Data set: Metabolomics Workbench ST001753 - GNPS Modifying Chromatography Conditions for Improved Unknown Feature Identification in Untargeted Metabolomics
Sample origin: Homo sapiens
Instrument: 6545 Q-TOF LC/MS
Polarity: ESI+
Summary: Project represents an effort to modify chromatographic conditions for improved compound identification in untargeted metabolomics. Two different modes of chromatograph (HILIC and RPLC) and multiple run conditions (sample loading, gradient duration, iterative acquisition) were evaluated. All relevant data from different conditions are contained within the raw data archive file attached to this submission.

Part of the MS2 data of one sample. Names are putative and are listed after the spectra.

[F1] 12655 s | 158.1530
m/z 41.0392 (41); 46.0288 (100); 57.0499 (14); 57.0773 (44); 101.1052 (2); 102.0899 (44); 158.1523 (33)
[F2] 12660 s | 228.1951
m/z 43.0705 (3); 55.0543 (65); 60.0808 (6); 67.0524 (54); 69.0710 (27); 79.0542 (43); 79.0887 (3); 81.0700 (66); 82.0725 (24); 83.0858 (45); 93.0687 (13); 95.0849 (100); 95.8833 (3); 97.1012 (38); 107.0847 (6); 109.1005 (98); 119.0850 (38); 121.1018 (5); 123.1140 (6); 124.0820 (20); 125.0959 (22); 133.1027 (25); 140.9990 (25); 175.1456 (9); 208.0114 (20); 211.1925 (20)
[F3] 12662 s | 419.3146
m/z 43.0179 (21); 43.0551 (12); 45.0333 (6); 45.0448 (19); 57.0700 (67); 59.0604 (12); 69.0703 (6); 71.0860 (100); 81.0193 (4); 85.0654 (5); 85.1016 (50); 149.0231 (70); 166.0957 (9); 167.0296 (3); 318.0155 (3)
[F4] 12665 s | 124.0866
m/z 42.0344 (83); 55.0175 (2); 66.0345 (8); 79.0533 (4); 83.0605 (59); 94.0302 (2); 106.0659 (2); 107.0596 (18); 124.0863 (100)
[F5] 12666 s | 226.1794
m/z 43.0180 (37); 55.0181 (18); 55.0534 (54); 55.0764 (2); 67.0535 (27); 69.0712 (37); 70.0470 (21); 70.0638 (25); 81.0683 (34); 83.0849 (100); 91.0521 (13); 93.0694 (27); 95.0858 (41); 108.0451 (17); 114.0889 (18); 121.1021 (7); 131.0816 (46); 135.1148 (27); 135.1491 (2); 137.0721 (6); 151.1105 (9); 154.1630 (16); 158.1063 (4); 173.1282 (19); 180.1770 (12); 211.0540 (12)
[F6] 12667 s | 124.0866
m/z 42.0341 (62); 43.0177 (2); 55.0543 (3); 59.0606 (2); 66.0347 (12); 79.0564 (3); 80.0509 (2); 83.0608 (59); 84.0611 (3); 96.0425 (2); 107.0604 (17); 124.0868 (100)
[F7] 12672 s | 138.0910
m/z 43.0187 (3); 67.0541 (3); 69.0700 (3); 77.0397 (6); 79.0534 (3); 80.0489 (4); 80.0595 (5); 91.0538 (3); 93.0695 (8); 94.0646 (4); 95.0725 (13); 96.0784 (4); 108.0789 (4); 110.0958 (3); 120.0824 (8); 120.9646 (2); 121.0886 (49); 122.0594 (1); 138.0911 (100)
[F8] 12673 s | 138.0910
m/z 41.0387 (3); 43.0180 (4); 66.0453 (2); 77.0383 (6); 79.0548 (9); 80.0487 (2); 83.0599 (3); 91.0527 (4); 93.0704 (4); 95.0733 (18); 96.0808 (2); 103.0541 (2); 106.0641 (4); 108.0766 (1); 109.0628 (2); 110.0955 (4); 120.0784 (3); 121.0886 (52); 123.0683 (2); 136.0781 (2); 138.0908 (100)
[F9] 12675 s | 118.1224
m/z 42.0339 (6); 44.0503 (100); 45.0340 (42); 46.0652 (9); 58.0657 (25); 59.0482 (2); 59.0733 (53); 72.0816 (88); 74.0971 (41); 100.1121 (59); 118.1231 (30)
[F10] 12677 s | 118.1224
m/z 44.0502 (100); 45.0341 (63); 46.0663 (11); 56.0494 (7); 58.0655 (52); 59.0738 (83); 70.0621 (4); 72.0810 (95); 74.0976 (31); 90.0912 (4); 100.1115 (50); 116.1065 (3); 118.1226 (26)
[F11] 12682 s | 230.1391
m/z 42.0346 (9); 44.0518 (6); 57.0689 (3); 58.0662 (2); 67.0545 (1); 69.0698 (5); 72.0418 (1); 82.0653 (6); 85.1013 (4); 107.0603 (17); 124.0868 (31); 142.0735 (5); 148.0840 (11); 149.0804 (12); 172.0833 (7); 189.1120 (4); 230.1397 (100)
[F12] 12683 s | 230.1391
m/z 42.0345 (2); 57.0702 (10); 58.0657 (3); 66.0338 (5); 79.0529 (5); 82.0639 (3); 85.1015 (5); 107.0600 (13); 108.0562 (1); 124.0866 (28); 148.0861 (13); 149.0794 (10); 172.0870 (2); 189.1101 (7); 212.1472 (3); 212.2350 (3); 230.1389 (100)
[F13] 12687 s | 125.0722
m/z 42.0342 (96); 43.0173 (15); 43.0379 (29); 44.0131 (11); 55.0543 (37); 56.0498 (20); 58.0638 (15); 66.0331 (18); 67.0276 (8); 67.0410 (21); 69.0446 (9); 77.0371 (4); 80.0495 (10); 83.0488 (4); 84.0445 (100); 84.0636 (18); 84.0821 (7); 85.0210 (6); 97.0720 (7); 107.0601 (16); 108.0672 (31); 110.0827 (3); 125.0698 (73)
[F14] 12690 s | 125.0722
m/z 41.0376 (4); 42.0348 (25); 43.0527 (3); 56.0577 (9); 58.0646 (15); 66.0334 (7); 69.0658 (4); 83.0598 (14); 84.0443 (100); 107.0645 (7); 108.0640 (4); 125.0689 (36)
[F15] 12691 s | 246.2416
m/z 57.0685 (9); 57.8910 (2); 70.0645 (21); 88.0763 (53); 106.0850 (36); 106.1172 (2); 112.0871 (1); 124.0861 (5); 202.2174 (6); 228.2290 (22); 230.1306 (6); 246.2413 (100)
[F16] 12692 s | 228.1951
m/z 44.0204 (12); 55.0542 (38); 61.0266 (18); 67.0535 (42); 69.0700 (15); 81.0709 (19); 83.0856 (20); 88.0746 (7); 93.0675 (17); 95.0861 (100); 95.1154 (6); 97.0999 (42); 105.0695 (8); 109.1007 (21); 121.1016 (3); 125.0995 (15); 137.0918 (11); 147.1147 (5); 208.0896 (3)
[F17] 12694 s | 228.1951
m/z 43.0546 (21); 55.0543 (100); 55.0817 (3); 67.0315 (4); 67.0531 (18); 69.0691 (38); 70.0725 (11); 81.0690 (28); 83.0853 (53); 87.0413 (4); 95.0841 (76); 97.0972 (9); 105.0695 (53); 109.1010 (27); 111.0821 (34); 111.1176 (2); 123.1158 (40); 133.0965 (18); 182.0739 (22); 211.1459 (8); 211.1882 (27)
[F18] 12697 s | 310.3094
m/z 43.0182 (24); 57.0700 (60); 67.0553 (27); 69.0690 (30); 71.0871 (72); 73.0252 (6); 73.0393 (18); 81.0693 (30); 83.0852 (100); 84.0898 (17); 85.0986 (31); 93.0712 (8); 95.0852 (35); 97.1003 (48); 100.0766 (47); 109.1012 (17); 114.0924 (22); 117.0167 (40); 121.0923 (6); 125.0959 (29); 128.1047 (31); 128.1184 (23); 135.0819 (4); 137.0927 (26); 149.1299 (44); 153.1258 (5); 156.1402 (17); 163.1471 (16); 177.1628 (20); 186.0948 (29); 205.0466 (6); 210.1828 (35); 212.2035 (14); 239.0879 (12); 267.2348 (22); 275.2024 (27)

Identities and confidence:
F1 (158.1530): C9H20NO+; most likely C9H19NO as [M+H]+. No structure assigned.
Peaks: m/z 41.0392 C3H5+; m/z 46.0288 CH4NO+; m/z 158.1523 precursor
F2 (228.1951): Ion formula C13H26NO2+; adduct and structure open.
Peaks: m/z 55.0543 C4H7+; m/z 60.0808 C3H10N+; m/z 79.0542 C6H7+; m/z 81.0700 C6H9+; m/z 83.0858 C6H11+; m/z 93.0687 C7H9+; m/z 95.0849 C7H11+; m/z 97.1012 C7H13+; m/z 107.0847 C8H11+; m/z 109.1005 C8H13+; m/z 119.0850 C9H11+; m/z 121.1018 C9H13+; m/z 125.0959 C8H13O+
Chance of each structure for C13H25NO2 [M+H]+: 13-aminotridec-8-enoic acid, NCCCCC=CCCCCCCC(=O)O, p=0.35; something else, p=0.65
F3 (419.3146): Putatively Bis(3,5,5-trimethylhexyl) phthalate (C26H42O4, [M+H]+): O=C(OCCC(C)CC(C)(C)C)c1ccccc1C(=O)OCCC(C)CC(C)(C)C Stereochemistry is not determined.
Peaks: m/z 43.0551 C3H7+; m/z 57.0700 C4H9+; m/z 71.0860 C5H11+; m/z 85.1016 C6H13+; m/z 149.0231 C8H5O3+
F4 (124.0866): Ion formula C6H10N3+; adduct and structure open.
Peaks: m/z 42.0344 C2H4N+; m/z 66.0345 C4H4N+; m/z 83.0605 C4H7N2+; m/z 107.0596 C6H7N2+; m/z 124.0863 precursor
F5 (226.1794): Ion formula C13H24NO2+; adduct and structure open.
Peaks: m/z 43.0180 C2H3O+; m/z 55.0181 C3H3O+; m/z 55.0534 C4H7+; m/z 67.0535 C5H7+; m/z 70.0638 C4H8N+; m/z 83.0849 C6H11+; m/z 93.0694 C7H9+; m/z 95.0858 C7H11+; m/z 108.0451 C6H6NO+; m/z 151.1105 C10H15O+
F6 (124.0866): Ion formula C6H10N3+; adduct and structure open.
Peaks: m/z 42.0341 C2H4N+; m/z 55.0543 C4H7+; m/z 66.0347 C4H4N+; m/z 83.0608 C4H7N2+; m/z 107.0604 C6H7N2+; m/z 124.0868 precursor
F7 (138.0910): C8H12NO+; most likely C8H11NO as [M+H]+. No structure assigned.
Peaks: m/z 43.0187 C2H3O+; m/z 67.0541 C5H7+; m/z 69.0700 C5H9+; m/z 79.0534 C6H7+; m/z 80.0489 C5H6N+; m/z 91.0538 C7H7+; m/z 93.0695 C7H9+; m/z 94.0646 C6H8N+; m/z 110.0958 C7H12N+; m/z 121.0886 C8H11N+•; m/z 138.0911 precursor
Chance of each structure: 2,4,6-Trimethylpyridine 1-oxide, Cc1cc(C)[n+]([O-])c(C)c1 as [M+H]+, p=0.25; 1-hydroxy-2,4,5-trimethylpyridin-1-ium, Cc1cc(C)[n+](O)cc1C as [M]+, p=0.13; 1-hydroxy-2,3,6-trimethylpyridin-1-ium, Cc1ccc(C)[n+](O)c1C as [M]+, p=0.09; 1-hydroxy-2,3,4-trimethylpyridin-1-ium, Cc1cc[n+](O)c(C)c1C as [M]+, p=0.07; 2,3,5-trimethyl-1-oxidopyridin-1-ium, Cc1cc(C)c(C)[n+]([O-])c1 as [M+H]+, p=0.04; something else, p=0.42
F8 (138.0910): C8H12NO+; most likely C8H11NO as [M+H]+. No structure assigned.
Peaks: m/z 41.0387 C3H5+; m/z 43.0180 C2H3O+; m/z 77.0383 C6H5+; m/z 79.0548 C6H7+; m/z 80.0487 C5H6N+; m/z 93.0704 C7H9+; m/z 96.0808 C6H10N+; m/z 106.0641 C7H8N+; m/z 110.0955 C7H12N+; m/z 121.0886 C8H11N+•; m/z 138.0908 precursor
Chance of each structure: 2,4,6-Trimethylpyridine 1-oxide, Cc1cc(C)[n+]([O-])c(C)c1 as [M+H]+, p=0.25; 1-hydroxy-2,4,5-trimethylpyridin-1-ium, Cc1cc(C)[n+](O)cc1C as [M]+, p=0.13; 1-hydroxy-2,3,6-trimethylpyridin-1-ium, Cc1ccc(C)[n+](O)c1C as [M]+, p=0.09; 1-hydroxy-2,3,4-trimethylpyridin-1-ium, Cc1cc[n+](O)c(C)c1C as [M]+, p=0.07; 2,3,5-trimethyl-1-oxidopyridin-1-ium, Cc1cc(C)c(C)[n+]([O-])c1 as [M+H]+, p=0.04; something else, p=0.42
F9 (118.1224): [M+H]+ of N,N-Diethylethanolamine (C6H15NO); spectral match. CCN(CC)CCO. (Organic nitrogen compounds / Organonitrogen compounds).
Peaks: m/z 44.0503 C2H6N+; m/z 45.0340 C2H5O+; m/z 46.0652 C2H8N+; m/z 58.0657 C3H8N+; m/z 72.0816 C4H10N+; m/z 74.0971 C4H12N+; m/z 100.1121 C6H14N+; m/z 118.1231 precursor
F10 (118.1224): Putatively N,N-Diethylethanolamine (C6H15NO, [M+H]+): CCN(CC)CCO. Compound class: Organic nitrogen compounds / Organonitrogen compounds.
Peaks: m/z 44.0502 C2H6N+; m/z 45.0341 C2H5O+; m/z 56.0494 C3H6N+; m/z 58.0655 C3H8N+; m/z 72.0810 C4H10N+; m/z 100.1115 C6H14N+; m/z 118.1226 precursor
F11 (230.1391): Ion formula C12H16N5+; adduct and structure open. Likely class: Diazines.
Peaks: m/z 42.0346 C2H4N+; m/z 57.0689 C4H9+; m/z 58.0662 C3H8N+; m/z 69.0698 C5H9+; m/z 82.0653 C5H8N+; m/z 85.1013 C6H13+; m/z 107.0603 C6H7N2+; m/z 124.0868 C6H10N3+; m/z 189.1120 C10H13N4+; m/z 230.1397 precursor
F12 (230.1391): Ion formula C12H16N5+; adduct and structure open. Likely class: Diazines.
Peaks: m/z 42.0345 C2H4N+; m/z 57.0702 C4H9+; m/z 58.0657 C3H8N+; m/z 66.0338 C4H4N+; m/z 79.0529 C6H7+; m/z 82.0639 C5H8N+; m/z 85.1015 C6H13+; m/z 107.0600 C6H7N2+; m/z 124.0866 C6H10N3+; m/z 148.0861 C8H10N3+; m/z 172.0870 C10H10N3+; m/z 230.1389 precursor
F13 (125.0722): Ion formula C6H9N2O+; adduct and structure open.
Peaks: m/z 42.0342 C2H4N+; m/z 43.0173 C2H3O+; m/z 44.0131 CH2NO+; m/z 55.0543 C4H7+; m/z 56.0498 C3H6N+; m/z 66.0331 C4H4N+; m/z 69.0446 C3H5N2+; m/z 80.0495 C5H6N+; m/z 83.0488 C5H7O+; m/z 84.0445 C4H6NO+; m/z 107.0601 C6H7N2+; m/z 108.0672 C6H8N2+•; m/z 125.0698 precursor
F14 (125.0722): Ion formula C6H9N2O+; adduct and structure open.
Peaks: m/z 42.0348 C2H4N+; m/z 58.0646 C3H8N+; m/z 66.0334 C4H4N+; m/z 83.0598 C4H7N2+; m/z 84.0443 C4H6NO+
F15 (246.2416): Ion formula C14H32NO2+; adduct and structure open.
Peaks: m/z 202.2174 C12H28NO+; m/z 246.2413 precursor
F16 (228.1951): Ion formula C13H26NO2+; adduct and structure open.
Peaks: m/z 55.0542 C4H7+; m/z 67.0535 C5H7+; m/z 69.0700 C5H9+; m/z 83.0856 C6H11+; m/z 88.0746 C4H10NO+; m/z 95.0861 C7H11+; m/z 97.0999 C7H13+; m/z 105.0695 C8H9+; m/z 109.1007 C8H13+
F17 (228.1951): Ion formula C13H26NO2+; adduct and structure open.
Peaks: m/z 43.0546 C3H7+; m/z 55.0543 C4H7+; m/z 67.0531 C5H7+; m/z 69.0691 C5H9+; m/z 81.0690 C6H9+; m/z 83.0853 C6H11+; m/z 105.0695 C8H9+; m/z 109.1010 C8H13+; m/z 123.1158 C9H15+
F18 (310.3094): Ion formula C20H40NO+; adduct and structure open.
Peaks: m/z 43.0182 C2H3O+; m/z 57.0700 C4H9+; m/z 67.0553 C5H7+; m/z 69.0690 C5H9+; m/z 81.0693 C6H9+; m/z 83.0852 C6H11+; m/z 95.0852 C7H11+; m/z 97.1003 C7H13+; m/z 100.0766 C5H10NO+; m/z 109.1012 C8H13+; m/z 125.0959 C8H13O+; m/z 163.1471 C12H19+
